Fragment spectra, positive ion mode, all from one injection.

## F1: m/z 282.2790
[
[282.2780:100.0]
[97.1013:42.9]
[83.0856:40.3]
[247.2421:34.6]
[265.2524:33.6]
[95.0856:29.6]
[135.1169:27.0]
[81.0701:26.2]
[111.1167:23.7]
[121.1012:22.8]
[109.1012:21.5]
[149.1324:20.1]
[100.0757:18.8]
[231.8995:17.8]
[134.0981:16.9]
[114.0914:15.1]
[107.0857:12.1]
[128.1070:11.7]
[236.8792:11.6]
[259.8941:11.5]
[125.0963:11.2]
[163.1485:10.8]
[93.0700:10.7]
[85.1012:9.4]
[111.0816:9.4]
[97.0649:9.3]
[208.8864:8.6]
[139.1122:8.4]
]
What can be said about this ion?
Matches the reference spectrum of FA 18:1 amide: C18H35NO, ion [M+H]+. Retention 5.7 min.
Assigned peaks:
- 282.2780 C18H36NO+ (precursor)
- 265.2524 C18H33O+
- 247.2421 C18H31+
- 149.1324 C11H17+
- 139.1122 C9H15O+
- 135.1169 C10H15+
- 128.1070 C7H14NO+
- 125.0963 C8H13O+
- 121.1012 C9H13+
- 114.0914 C6H12NO+
- 111.1167 C8H15+
- 109.1012 C8H13+
- 107.0857 C8H11+
- 100.0757 C5H10NO+
- 97.1013 C7H13+
- 97.0649 C6H9O+
- 95.0856 C7H11+
- 93.0700 C7H9+
- 85.1012 C6H13+
- 83.0856 C6H11+
- 81.0701 C6H9+

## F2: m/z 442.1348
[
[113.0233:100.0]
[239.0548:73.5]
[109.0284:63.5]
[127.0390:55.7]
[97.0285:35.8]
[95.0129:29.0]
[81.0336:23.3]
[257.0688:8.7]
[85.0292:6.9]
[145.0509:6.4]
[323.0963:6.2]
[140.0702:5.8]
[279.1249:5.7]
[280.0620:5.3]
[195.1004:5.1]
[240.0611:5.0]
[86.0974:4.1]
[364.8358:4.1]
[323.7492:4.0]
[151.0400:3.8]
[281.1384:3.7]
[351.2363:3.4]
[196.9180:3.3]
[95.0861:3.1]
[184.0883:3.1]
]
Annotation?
Likely formula C19H20O11 ([M+NH4]+, ion C19H24NO11+). Retention 2.5 min.
Assigned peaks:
- 323.0963 C12H19O10+
- 239.0548 C11H11O6+
- 127.0390 C6H7O3+
- 113.0233 C5H5O3+
- 109.0284 C6H5O2+
- 97.0285 C5H5O2+
- 95.0129 C5H3O2+
- 85.0292 C4H5O2+
- 81.0336 C5H5O+

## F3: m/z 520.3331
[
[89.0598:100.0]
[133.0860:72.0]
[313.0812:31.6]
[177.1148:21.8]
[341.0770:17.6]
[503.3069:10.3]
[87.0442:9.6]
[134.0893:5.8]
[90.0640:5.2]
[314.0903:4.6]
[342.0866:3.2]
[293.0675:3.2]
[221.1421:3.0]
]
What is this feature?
The ion is C22H50NO12+. Class: Organooxygen compounds. Retention 2.3 min.
Assigned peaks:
- 503.3069 C22H47O12+
- 177.1148 C11H15NO+•
- 133.0860 C6H13O3+
- 89.0598 C4H9O2+
- 87.0442 C4H7O2+

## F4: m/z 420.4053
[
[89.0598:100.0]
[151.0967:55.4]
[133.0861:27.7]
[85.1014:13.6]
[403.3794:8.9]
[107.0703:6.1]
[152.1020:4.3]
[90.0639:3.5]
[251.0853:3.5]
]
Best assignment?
Likely formula C24H50O4 ([M+NH4]+, ion C24H54NO4+). Class: Organooxygen compounds. Retention 6.3 min.
Assigned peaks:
- 403.3794 C24H51O4+
- 151.0967 C6H15O4+
- 107.0703 C4H11O3+
- 85.1014 C6H13+
Ranked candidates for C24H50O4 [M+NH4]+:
- 0.46 2-[2-(2-octadecoxyethoxy)ethoxy]ethanol, CCCCCCCCCCCCCCCCCCOCCOCCOCCO
- 0.06 CC(C)CCCCCCCCCCCCCCCOCCOCCOCCO (in silico)
- 0.48 none of these

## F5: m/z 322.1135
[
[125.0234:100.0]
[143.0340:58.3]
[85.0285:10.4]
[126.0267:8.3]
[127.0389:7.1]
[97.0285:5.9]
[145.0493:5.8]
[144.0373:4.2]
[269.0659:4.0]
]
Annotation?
The ion is C12H20NO9+. Retention 0.5 min.
Assigned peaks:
- 269.0659 C12H13O7+
- 145.0493 C6H9O4+
- 143.0340 C6H7O4+
- 127.0389 C6H7O3+
- 125.0234 C6H5O3+
- 97.0285 C5H5O2+
- 85.0285 C4H5O2+

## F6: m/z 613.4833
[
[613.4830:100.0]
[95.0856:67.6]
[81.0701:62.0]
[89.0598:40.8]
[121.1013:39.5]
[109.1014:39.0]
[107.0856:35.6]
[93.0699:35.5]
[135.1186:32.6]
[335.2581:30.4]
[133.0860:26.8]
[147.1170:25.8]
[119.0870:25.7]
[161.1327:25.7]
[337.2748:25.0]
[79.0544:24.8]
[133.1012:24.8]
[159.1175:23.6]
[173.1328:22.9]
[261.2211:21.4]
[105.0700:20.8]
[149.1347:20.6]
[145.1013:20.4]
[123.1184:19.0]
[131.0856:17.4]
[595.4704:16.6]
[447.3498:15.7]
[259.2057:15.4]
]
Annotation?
The ion is C39H65O5+. Class: Glycerolipids. Retention 6.2 min.
Assigned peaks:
- 613.4830 C39H65O5+ (precursor)
- 595.4704 C39H63O4+
- 337.2748 C21H37O3+
- 335.2581 C21H35O3+
- 261.2211 C18H29O+
- 259.2057 C18H27O+
- 173.1328 C13H17+
- 161.1327 C12H17+
- 159.1175 C12H15+
- 147.1170 C11H15+
- 145.1013 C11H13+
- 133.1012 C10H13+
- 131.0856 C10H11+
- 121.1013 C9H13+
- 109.1014 C8H13+
- 107.0856 C8H11+
- 105.0700 C8H9+
- 95.0856 C7H11+
- 93.0699 C7H9+
- 81.0701 C6H9+
- 79.0544 C6H7+

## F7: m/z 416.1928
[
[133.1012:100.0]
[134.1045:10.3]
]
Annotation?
Likely formula C19H26O9 ([M+NH4]+, ion C19H30NO9+). Retention 3.2 min.
Assigned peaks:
- 133.1012 C10H13+
Ranked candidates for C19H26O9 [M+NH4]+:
- 0.16 CC(C)c1ccc(COC2OC(COC(=O)CC(=O)O)C(O)C(O)C2O)cc1 (in silico)
- 0.84 none of these

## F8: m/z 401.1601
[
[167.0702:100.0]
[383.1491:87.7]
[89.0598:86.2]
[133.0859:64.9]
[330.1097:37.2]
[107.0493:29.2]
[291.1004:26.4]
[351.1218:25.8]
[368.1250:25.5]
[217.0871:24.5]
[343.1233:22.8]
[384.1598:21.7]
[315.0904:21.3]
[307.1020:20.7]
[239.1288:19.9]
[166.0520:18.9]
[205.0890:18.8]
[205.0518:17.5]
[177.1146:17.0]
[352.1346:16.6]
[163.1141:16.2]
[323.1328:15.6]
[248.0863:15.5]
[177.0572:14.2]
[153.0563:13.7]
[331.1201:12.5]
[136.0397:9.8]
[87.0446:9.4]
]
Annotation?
The ion is C22H25O7+. Retention 2.1 min.
Assigned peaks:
- 383.1491 C22H23O6+
- 368.1250 C21H20O6+•
- 351.1218 C21H19O5+
- 330.1097 C18H18O6+•
- 239.1288 C13H19O4+
- 167.0702 C9H11O3+
- 133.0859 C6H13O3+
- 107.0493 C7H7O+
- 89.0598 C4H9O2+
- 87.0446 C4H7O2+
Ranked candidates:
- 0.28 syringaresinol, COc1cc(C2OCC3C(c4cc(OC)c(O)c(OC)c4)OCC23)cc(OC)c1O as [M+H-H2O]+
- 0.04 COc1cc(-c2oc(-c3cc(OC)c(O)c(OC)c3)c(C)c2C)cc(OC)c1O as [M+H]+
- 0.68 none of these

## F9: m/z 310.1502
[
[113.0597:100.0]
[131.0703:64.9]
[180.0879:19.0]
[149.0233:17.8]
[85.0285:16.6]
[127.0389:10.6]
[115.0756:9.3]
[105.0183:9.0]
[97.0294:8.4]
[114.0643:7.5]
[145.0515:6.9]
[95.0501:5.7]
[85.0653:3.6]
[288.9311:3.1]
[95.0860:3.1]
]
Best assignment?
Likely formula C12H20O8 ([M+NH4]+, ion C12H24NO8+). Retention 0.6 min.
Assigned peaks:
- 149.0233 C8H5O3+
- 131.0703 C6H11O3+
- 127.0389 C6H7O3+
- 115.0756 C6H11O2+
- 113.0597 C6H9O2+
- 105.0183 C3H5O4+
- 97.0294 C5H5O2+
- 95.0501 C6H7O+
- 85.0285 C4H5O2+

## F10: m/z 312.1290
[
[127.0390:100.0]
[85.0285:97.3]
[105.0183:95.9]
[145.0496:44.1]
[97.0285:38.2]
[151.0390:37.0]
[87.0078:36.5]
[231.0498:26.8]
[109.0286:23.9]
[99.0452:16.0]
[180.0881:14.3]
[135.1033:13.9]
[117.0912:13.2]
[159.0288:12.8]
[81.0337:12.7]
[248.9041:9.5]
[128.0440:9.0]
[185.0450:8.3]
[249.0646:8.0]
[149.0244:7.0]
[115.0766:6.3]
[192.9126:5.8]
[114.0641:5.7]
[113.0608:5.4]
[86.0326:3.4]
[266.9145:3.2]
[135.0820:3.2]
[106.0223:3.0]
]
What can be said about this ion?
Likely formula C11H18O9 ([M+NH4]+, ion C11H22NO9+). Retention 0.6 min.
Assigned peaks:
- 231.0498 C9H11O7+
- 185.0450 C8H9O5+
- 159.0288 C6H7O5+
- 151.0390 C8H7O3+
- 145.0496 C6H9O4+
- 127.0390 C6H7O3+
- 117.0912 C6H13O2+
- 113.0608 C6H9O2+
- 109.0286 C6H5O2+
- 105.0183 C3H5O4+
- 97.0285 C5H5O2+
- 87.0078 C3H3O3+
- 85.0285 C4H5O2+
- 81.0337 C5H5O+
Ranked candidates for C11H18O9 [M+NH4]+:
- 0.19 CCOC1OC(COC(=O)CC(=O)O)C(O)C(O)C1O (in silico)
- 0.81 none of these

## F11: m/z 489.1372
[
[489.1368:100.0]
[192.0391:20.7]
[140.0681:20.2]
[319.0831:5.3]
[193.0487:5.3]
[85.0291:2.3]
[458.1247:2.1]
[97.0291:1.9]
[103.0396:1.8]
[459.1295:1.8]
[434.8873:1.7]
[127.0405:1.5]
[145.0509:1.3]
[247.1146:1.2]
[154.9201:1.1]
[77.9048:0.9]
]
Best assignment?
Likely formula C22H26O11 ([M+Na]+, ion C22H26NaO11+). Retention 2.3 min.
Assigned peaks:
- 489.1368 C22H26NaO11+ (precursor)
- 193.0487 C10H9O4+
- 192.0391 C8H9NaO4+•
- 103.0396 C4H7O3+
- 97.0291 C5H5O2+
- 85.0291 C4H5O2+

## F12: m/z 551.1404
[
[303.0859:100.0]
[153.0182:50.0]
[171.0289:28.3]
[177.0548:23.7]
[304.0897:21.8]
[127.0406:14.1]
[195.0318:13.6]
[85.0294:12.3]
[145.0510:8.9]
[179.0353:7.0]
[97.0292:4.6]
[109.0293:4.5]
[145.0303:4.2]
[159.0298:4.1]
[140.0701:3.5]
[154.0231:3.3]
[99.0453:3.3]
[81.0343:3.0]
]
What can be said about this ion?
Likely formula C25H26O14 ([M+H]+, ion C25H27O14+). Class: Flavonoids. Retention 3.1 min.
Assigned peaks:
- 303.0859 C16H15O6+
- 177.0548 C10H9O3+
- 171.0289 C7H7O5+
- 159.0298 C6H7O5+
- 153.0182 C7H5O4+
- 109.0293 C6H5O2+
- 97.0292 C5H5O2+
- 85.0294 C4H5O2+
Ranked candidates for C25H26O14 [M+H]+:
- 0.19 COc1ccc(C2CC(=O)c3c(O)cc(OC4OC(COC(=O)CC(=O)O)C(O)C(O)C4O)cc3O2)cc1O (in silico)
- 0.81 none of these

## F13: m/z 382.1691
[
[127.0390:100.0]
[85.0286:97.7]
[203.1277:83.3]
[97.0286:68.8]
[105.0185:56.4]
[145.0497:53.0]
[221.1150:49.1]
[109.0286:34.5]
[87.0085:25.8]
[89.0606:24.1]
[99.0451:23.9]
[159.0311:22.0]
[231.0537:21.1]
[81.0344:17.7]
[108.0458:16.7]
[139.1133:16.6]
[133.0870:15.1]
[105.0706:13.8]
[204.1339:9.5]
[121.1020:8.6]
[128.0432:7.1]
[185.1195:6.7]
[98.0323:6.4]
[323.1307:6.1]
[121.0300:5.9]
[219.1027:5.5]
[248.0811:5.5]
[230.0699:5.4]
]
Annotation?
The ion is C15H28NO10+. Retention 2.7 min.
Assigned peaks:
- 219.1027 C13H15O3+
- 203.1277 C10H19O4+
- 159.0311 C9H5NO2+•
- 145.0497 C6H9O4+
- 133.0870 C6H13O3+
- 127.0390 C6H7O3+
- 121.1020 C9H13+
- 109.0286 C6H5O2+
- 105.0706 C8H9+
- 105.0185 C3H5O4+
- 99.0451 C5H7O2+
- 97.0286 C5H5O2+
- 89.0606 C4H9O2+
- 87.0085 C3H3O3+
- 85.0286 C4H5O2+
- 81.0344 C5H5O+

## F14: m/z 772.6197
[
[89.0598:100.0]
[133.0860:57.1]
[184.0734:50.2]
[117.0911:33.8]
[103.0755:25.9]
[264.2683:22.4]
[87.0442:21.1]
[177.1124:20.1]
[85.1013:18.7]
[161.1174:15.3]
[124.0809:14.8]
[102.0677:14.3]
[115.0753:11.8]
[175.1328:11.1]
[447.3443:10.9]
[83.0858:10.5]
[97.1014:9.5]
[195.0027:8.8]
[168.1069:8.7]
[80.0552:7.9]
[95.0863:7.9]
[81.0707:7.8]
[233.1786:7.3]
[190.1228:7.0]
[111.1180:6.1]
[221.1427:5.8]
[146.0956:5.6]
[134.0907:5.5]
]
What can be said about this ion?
Level 3: PC O-36:2 | C44H86NO7P | [M+H]+. Retention 6.2 min.
Assigned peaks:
- 264.2683 C18H34N+
- 190.1228 C12H16NO+
- 184.0734 C5H15NO4P+
- 175.1328 C9H19O3+
- 161.1174 C8H17O3+
- 146.0956 C10H12N+
- 117.0911 C6H13O2+
- 115.0753 C6H11O2+
- 103.0755 C5H11O2+
- 97.1014 C7H13+
- 95.0863 C7H11+
- 87.0442 C4H7O2+
- 85.1013 C6H13+
- 83.0858 C6H11+
- 81.0707 C6H9+

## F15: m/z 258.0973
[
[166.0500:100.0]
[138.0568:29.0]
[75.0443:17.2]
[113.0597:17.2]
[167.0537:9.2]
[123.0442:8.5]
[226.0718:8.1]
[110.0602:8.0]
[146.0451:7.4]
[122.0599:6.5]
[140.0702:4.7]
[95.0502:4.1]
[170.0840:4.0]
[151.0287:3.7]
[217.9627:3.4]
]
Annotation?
Likely formula C11H15NO6 ([M+H]+, ion C11H16NO6+). Retention 1.6 min.
Assigned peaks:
- 226.0718 C10H12NO5+
- 166.0500 C8H8NO3+
- 146.0451 C5H8NO4+
- 140.0702 C7H10NO2+
- 123.0442 C7H7O2+
- 122.0599 C7H8NO+
- 113.0597 C6H9O2+
- 110.0602 C6H8NO+
- 95.0502 C6H7O+
- 75.0443 C3H7O2+

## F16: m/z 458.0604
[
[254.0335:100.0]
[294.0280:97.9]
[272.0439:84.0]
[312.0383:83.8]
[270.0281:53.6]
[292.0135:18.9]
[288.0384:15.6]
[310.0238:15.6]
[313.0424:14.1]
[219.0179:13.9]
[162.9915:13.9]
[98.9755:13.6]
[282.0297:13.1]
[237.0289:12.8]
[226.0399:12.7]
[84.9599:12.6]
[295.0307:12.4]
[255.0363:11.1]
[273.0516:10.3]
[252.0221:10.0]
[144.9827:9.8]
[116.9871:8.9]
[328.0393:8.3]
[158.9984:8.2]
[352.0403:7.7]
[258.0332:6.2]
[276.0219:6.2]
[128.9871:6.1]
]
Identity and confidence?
Not annotated. Retention 2.0 min.

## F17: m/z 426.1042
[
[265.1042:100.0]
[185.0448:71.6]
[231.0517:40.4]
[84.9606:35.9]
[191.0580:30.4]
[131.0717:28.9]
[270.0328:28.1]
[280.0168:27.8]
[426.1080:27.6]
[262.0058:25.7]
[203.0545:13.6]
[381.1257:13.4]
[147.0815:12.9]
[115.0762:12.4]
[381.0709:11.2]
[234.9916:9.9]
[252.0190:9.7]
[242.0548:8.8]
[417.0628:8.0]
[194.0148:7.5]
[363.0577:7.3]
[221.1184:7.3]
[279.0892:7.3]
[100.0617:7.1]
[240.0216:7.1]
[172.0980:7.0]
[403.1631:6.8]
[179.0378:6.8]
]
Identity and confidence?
Unassigned. Retention 2.1 min.

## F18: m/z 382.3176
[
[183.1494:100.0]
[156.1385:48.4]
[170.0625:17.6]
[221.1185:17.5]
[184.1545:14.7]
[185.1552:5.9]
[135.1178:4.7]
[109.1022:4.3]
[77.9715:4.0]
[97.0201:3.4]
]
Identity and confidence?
The ion is C20H40N5O2+. Another ion of the same compound would help confirm this. Retention 2.9 min.
Assigned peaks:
- 183.1494 C10H19N2O+
- 156.1385 C9H18NO+
- 135.1178 C10H15+
- 109.1022 C8H13+

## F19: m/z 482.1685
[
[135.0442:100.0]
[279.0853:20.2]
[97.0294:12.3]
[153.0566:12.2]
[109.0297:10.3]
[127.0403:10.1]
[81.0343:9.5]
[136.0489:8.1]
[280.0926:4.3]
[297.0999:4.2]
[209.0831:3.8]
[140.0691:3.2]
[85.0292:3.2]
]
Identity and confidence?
Likely formula C22H24O11 ([M+NH4]+, ion C22H28NO11+). Retention 2.5 min.
Assigned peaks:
- 153.0566 C11H7N+•
- 135.0442 C8H7O2+
- 97.0294 C5H5O2+
- 81.0343 C5H5O+
Ranked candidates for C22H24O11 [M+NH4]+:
- 0.09 COc1ccc(C(=O)OCC2OC(Oc3ccc(C(=O)O)cc3OC)C(O)C(O)C2O)cc1 (in silico)
- 0.03 COc1cc(C(=O)O)ccc1OC1OC(COC(=O)c2ccc(O)c(C)c2)C(O)C(O)C1O (in silico)
- 0.88 none of these

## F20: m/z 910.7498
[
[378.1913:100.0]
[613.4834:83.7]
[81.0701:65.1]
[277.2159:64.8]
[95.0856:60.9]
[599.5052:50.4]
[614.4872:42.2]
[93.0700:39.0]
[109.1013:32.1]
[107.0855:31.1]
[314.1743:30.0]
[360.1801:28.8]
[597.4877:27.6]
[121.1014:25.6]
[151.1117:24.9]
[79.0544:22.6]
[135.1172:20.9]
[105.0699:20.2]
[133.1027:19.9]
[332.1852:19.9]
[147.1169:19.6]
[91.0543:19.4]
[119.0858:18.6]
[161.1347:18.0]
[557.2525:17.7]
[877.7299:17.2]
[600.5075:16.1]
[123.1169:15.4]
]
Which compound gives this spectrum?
The ion is C57H100NO7+. Retention 6.5 min.
Assigned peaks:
- 613.4834 C39H65O5+
- 599.5052 C39H67O4+
- 597.4877 C39H65O4+
- 378.1913 C20H28NO6+
- 360.1801 C20H26NO5+
- 332.1852 C19H26NO4+
- 314.1743 C19H24NO3+
- 277.2159 C18H29O2+
- 151.1117 C10H15O+
- 147.1169 C11H15+
- 135.1172 C10H15+
- 123.1169 C9H15+
- 121.1014 C9H13+
- 119.0858 C9H11+
- 109.1013 C8H13+
- 107.0855 C8H11+
- 105.0699 C8H9+
- 95.0856 C7H11+
- 93.0700 C7H9+
- 91.0543 C7H7+
- 81.0701 C6H9+
- 79.0544 C6H7+

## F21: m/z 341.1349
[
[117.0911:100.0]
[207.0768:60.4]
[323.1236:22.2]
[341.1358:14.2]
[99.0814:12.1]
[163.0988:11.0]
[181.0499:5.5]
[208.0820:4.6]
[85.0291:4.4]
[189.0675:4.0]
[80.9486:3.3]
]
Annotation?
Best ion formula, uncertain: C15H21N2O7+. Retention 1.0 min.
Assigned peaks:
- 341.1358 C15H21N2O7+ (precursor)
- 323.1236 C15H19N2O6+
- 207.0768 C10H11N2O3+
- 181.0499 C9H9O4+
- 163.0988 C10H13NO+•
- 117.0911 C6H13O2+
- 99.0814 C6H11O+
- 85.0291 C4H5O2+

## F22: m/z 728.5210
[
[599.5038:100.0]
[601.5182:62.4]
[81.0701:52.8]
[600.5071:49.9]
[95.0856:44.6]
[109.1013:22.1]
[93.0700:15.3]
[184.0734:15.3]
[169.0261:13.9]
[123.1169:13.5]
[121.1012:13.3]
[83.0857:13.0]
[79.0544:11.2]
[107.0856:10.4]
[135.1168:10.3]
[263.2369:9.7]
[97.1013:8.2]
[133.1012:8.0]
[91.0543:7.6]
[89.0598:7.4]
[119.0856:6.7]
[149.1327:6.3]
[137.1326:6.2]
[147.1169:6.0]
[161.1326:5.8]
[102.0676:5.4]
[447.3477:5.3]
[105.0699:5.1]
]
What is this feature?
Best ion formula, uncertain: C40H75NO8P+. Retention 5.5 min.
Assigned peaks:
- 601.5182 C39H69O4+
- 599.5038 C39H67O4+
- 447.3477 C28H47O4+
- 263.2369 C18H31O+
- 184.0734 C5H15NO4P+
- 169.0261 C4H10O5P+
- 161.1326 C12H17+
- 149.1327 C11H17+
- 147.1169 C11H15+
- 137.1326 C10H17+
- 135.1168 C10H15+
- 133.1012 C10H13+
- 123.1169 C9H15+
- 121.1012 C9H13+
- 119.0856 C9H11+
- 109.1013 C8H13+
- 107.0856 C8H11+
- 105.0699 C8H9+
- 97.1013 C7H13+
- 95.0856 C7H11+
- 93.0700 C7H9+
- 91.0543 C7H7+
- 83.0857 C6H11+
- 81.0701 C6H9+
- 79.0544 C6H7+

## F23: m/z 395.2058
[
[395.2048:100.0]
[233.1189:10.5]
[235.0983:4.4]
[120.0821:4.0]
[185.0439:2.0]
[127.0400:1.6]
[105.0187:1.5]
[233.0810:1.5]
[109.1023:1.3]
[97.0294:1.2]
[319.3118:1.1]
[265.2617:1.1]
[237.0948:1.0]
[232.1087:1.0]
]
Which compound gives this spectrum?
No confident match or formula. Retention 2.7 min.

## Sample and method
Sample origin: Zea mays
MS platform: Q-Exactive
Preparation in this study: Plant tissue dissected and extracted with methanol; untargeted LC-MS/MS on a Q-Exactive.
Material: corn plant tissue
Treatment: untreated control
Extract: methanol
Dataset: Corn-Bacillus Interaction V
Keywords: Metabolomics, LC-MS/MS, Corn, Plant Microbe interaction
